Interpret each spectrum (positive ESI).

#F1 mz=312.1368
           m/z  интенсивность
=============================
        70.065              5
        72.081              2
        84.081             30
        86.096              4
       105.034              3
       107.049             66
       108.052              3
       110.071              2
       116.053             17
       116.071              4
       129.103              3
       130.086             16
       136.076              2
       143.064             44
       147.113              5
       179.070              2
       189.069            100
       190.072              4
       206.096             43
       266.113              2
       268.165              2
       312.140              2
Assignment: Ion C14H22N3O3S+, likely [M+H]+ of C14H21N3O3S; structure open. Likely class: Carboxylic acids and derivatives. Estimated probability 0.97. RT = 1.1 min.
Peak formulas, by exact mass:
  70.065 C4H8N+
  84.081 C5H10N+
  86.096 C5H12N+
  107.049 C7H7O+
  116.053 C5H10NS+
  130.086 C6H12NO2+
  143.064 C6H11N2S+
  147.113 C6H15N2O2+
  189.069 C7H13N2O2S+
  206.096 C7H16N3O2S+
  312.140 C14H22N3O3S+ (precursor)

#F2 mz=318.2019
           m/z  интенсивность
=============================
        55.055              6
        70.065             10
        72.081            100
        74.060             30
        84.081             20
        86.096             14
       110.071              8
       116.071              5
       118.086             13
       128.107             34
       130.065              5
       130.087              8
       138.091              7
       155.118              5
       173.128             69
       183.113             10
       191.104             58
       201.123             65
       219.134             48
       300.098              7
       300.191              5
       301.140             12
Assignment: Ion C14H28N3O5+, likely [M+H]+ of C14H27N3O5; structure open. Estimated probability 0.98. RT = 1.1 min.
Peak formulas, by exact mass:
  55.055 C4H7+
  70.065 C4H8N+
  72.081 C4H10N+
  74.060 C3H8NO+
  84.081 C5H10N+
  86.096 C5H12N+
  110.071 C5H8N3+
  116.071 C5H10NO2+
  118.086 C5H12NO2+
  128.107 C7H14NO+
  130.065 C9H8N+
  130.087 C6H12NO2+
  138.091 C8H12NO+
  155.118 C8H15N2O+
  173.128 C8H17N2O2+
  183.113 C9H15N2O2+
  201.123 C9H17N2O3+
  219.134 C9H19N2O4+ loss of C5H9NO
  300.191 C14H26N3O4+ loss of H2O
Chance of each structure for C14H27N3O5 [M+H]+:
  0.49 Val-Thr-Val, CC(C)C(N)C(=O)NC(C(=O)NC(C(=O)O)C(C)C)C(C)O
  0.51 none of these

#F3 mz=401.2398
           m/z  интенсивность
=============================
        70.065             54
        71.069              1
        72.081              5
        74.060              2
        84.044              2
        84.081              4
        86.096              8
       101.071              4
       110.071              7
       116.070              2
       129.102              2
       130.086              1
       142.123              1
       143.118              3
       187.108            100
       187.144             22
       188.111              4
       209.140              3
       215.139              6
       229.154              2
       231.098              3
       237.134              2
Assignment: Ion C18H33N4O6+, likely [M+H]+ of C18H32N4O6; structure open. Likely class: Polypeptides. Estimated probability 0.99. RT = 1.1 min.
Peak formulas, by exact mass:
  70.065 C4H8N+
  72.081 C4H10N+
  84.081 C5H10N+
  86.096 C5H12N+
  101.071 C4H9N2O+
  110.071 C5H8N3+
  187.108 C8H15N2O3+
  187.144 C9H19N2O2+
  215.139 C10H19N2O3+
Chance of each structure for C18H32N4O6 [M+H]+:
  0.08 CCC(C)C(NC(=O)C(N)C(C)O)C(=O)N1CCCC1C(=O)NC(C)C(=O)O (in silico)
  0.06 CC(C)CC(NC(=O)C(N)C(C)O)C(=O)N1CCCC1C(=O)NC(C)C(=O)O (in silico)
  0.86 none of these

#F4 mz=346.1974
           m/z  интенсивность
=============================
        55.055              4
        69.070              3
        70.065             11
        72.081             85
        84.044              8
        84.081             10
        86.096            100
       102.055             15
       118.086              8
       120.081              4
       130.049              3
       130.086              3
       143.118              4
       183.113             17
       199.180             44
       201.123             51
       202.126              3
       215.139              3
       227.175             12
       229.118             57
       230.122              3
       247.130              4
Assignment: Ion C15H28N3O6+, likely [M+H]+ of C15H27N3O6; structure open. Estimated probability 0.98. RT = 1.1 min.
Peak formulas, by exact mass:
  70.065 C4H8N+
  72.081 C4H10N+
  84.044 C4H6NO+
  84.081 C5H10N+
  86.096 C5H12N+
  102.055 C4H8NO2+
  118.086 C5H12NO2+
  143.118 C7H15N2O+
  183.113 C9H15N2O2+
  199.180 C11H23N2O+
  201.123 C9H17N2O3+
  227.175 C12H23N2O2+
  229.118 C10H17N2O4+

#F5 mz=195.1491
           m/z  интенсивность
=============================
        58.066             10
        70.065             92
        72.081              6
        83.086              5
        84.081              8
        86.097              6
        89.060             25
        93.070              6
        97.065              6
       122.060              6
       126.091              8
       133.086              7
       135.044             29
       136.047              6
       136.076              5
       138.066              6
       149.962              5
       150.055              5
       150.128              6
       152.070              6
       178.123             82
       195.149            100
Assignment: Composition C11H19N2O+; not identified further. Estimated probability 0.99. RT = 1.1 min.
Peak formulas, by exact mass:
  58.066 C3H8N+
  70.065 C4H8N+
  72.081 C4H10N+
  83.086 C6H11+
  84.081 C5H10N+
  86.097 C5H12N+
  93.070 C7H9+
  97.065 C6H9O+ loss of C5H10N2
  122.060 C7H8NO+ loss of C4H11N
  126.091 C7H12NO+ loss of C4H7N
  136.076 C8H10NO+ loss of C3H9N
  150.128 C10H16N+ loss of CH3NO
  178.123 C11H16NO+ loss of NH3
  195.149 C11H19N2O+ (precursor)

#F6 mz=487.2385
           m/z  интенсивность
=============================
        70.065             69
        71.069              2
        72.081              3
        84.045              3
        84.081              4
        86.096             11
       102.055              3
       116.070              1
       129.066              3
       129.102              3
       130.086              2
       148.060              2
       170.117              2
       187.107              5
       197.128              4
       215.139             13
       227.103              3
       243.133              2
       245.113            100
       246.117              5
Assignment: Composition C21H35N4O9+; not identified further. Likely class: Polypeptides. Estimated probability 1.00. RT = 1.2 min.
Peak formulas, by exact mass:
  70.065 C4H8N+
  84.081 C5H10N+
  86.096 C5H12N+
  187.107 C8H15N2O3+
  197.128 C10H17N2O2+
  215.139 C10H19N2O3+
  245.113 C10H17N2O5+

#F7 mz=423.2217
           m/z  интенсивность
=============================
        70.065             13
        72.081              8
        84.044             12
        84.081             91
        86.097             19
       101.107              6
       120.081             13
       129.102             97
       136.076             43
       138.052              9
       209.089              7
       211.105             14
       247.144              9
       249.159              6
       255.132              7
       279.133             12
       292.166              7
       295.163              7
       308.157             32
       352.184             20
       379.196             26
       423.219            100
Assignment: Ion C18H32N4NaO6+, likely [M+Na]+ of C18H32N4O6; structure open. Estimated probability 0.95. RT = 1.2 min.
Peak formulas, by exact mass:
  70.065 C4H8N+
  72.081 C4H10N+
  84.044 C4H6NO+
  84.081 C5H10N+
  86.097 C5H12N+
  101.107 C5H13N2+
  120.081 C8H10N+
  129.102 C6H13N2O+
  136.076 C8H10NO+
  247.144 C14H19N2O2+
  255.132 C10H20N2NaO4+
  279.133 C14H19N2O4+
  292.166 C15H22N3O3+
  308.157 C13H23N3NaO4+
  352.184 C15H27N3NaO5+ loss of C3H5NO
  423.219 C18H32N4NaO6+ (precursor)

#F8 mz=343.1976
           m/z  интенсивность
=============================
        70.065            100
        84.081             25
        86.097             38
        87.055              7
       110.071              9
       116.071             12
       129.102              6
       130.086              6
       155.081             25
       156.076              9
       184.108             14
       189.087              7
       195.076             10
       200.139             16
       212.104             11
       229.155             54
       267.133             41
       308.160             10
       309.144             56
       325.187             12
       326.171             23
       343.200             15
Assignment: Ion C15H27N4O5+, likely [M+H]+ of C15H26N4O5; structure open. Likely class: Carboxylic acids and derivatives. Estimated probability 0.96. RT = 1.2 min.
Peak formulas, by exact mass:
  70.065 C4H8N+
  84.081 C5H10N+
  86.097 C5H12N+
  87.055 C3H7N2O+
  110.071 C5H8N3+
  116.071 C5H10NO2+
  129.102 C6H13N2O+
  130.086 C6H12NO2+
  155.081 C7H11N2O2+
  156.076 C6H10N3O2+
  184.108 C8H14N3O2+
  189.087 C7H13N2O4+
  195.076 C9H11N2O3+
  200.139 C9H18N3O2+
  212.104 C9H14N3O3+
  229.155 C11H21N2O3+
  267.133 C13H19N2O4+ loss of C2H8N2O
  308.160 C15H22N3O4+ loss of H2O + NH3
  325.187 C15H25N4O4+ loss of H2O
  326.171 C15H24N3O5+ loss of NH3
  343.200 C15H27N4O5+ (precursor)
Chance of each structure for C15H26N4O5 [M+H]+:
  0.12 Asn-Ile-Pro, CCC(C)C(NC(=O)C(N)CC(N)=O)C(=O)N1CCCC1C(=O)O
  0.05 Asn-Leu-Pro, CC(C)CC(NC(=O)C(N)CC(N)=O)C(=O)N1CCCC1C(=O)O
  0.83 none of these

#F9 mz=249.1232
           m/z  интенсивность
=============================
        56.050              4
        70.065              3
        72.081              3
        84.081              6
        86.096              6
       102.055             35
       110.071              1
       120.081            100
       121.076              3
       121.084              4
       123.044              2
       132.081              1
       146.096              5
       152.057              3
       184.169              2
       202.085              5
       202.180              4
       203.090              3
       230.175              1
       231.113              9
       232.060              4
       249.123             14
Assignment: Ion C13H17N2O3+, likely [M+H]+ of C13H16N2O3; structure open. Likely class: Carboxylic acids and derivatives. Estimated probability 0.86. RT = 1.2 min.
Peak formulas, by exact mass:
  84.081 C5H10N+
  86.096 C5H12N+
  102.055 C4H8NO2+
  120.081 C8H10N+
  146.096 C10H12N+
  202.085 C12H12NO2+ loss of CH5NO
  231.113 C13H15N2O2+ loss of H2O
  249.123 C13H17N2O3+ (precursor)
Chance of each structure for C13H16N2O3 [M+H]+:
  0.24 NC(Cc1ccccc1)C(=O)N1CCC1C(=O)O
  0.04 CC1OC(=O)C1NC(=O)C(N)Cc1ccccc1
  0.72 none of these

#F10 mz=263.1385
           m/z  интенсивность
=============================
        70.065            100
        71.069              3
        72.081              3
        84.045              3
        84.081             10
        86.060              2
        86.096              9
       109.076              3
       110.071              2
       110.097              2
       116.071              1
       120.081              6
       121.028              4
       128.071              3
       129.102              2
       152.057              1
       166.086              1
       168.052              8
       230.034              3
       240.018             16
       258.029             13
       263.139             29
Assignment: Ion C14H19N2O3+, likely [M+H]+ of C14H18N2O3; structure open. Estimated probability 0.74. RT = 1.2 min.
Peak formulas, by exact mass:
  70.065 C4H8N+
  84.081 C5H10N+
  86.096 C5H12N+
  120.081 C8H10N+
  263.139 C14H19N2O3+ (precursor)

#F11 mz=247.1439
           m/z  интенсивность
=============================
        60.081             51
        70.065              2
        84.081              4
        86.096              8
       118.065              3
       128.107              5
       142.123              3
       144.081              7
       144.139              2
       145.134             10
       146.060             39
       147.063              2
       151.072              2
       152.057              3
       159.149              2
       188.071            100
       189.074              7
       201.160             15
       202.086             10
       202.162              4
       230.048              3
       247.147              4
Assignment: Formula C14H18N2O2, ion [M+H]+. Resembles Hypaphorine (C[N+](C)(C)C(Cc1c[nH]c2ccccc12)C(=O)[O-]) but not peak for peak; possibly an isomer. Belongs to Carboxylic acids and derivatives. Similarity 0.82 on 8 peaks. RT = 1.2 min.
Peak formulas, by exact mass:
  60.081 C3H10N+
  118.065 C8H8N+
  144.081 C10H10N+
  146.060 C9H8NO+
  188.071 C11H10NO2+ loss of C3H9N
  247.147 C14H19N2O2+ (precursor)

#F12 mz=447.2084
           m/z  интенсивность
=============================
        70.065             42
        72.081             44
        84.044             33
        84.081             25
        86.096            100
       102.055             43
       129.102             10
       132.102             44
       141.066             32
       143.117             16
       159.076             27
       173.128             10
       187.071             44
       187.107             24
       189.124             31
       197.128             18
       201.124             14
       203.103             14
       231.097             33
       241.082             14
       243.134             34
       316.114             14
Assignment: Ion C18H31N4O9+, likely [M+H]+ of C18H30N4O9; structure open. Likely class: Polypeptides. Estimated probability 0.91. RT = 1.2 min.
Peak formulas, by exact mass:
  70.065 C4H8N+
  72.081 C4H10N+
  84.044 C4H6NO+
  84.081 C5H10N+
  86.096 C5H12N+
  102.055 C4H8NO2+
  129.102 C6H13N2O+
  132.102 C6H14NO2+
  141.066 C6H9N2O2+
  143.117 C7H15N2O+
  159.076 C6H11N2O3+
  173.128 C8H17N2O2+
  187.071 C7H11N2O4+
  187.107 C8H15N2O3+
  189.124 C8H17N2O3+
  197.128 C10H17N2O2+
  201.124 C9H17N2O3+
  203.103 C8H15N2O4+
  231.097 C9H15N2O5+
  241.082 C10H13N2O5+
  243.134 C11H19N2O4+
  316.114 C12H18N3O7+

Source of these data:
Organism: Homo sapiens
Instrument: Q Exactive
Study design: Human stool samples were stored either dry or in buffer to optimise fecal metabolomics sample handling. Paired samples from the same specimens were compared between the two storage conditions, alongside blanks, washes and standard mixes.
Material: stool
Method: C18 RP UHPLC positive, Q Exactive
Treatment: stored dry (no buffer)
Title: Neurogerm Core buffer-stored samples.
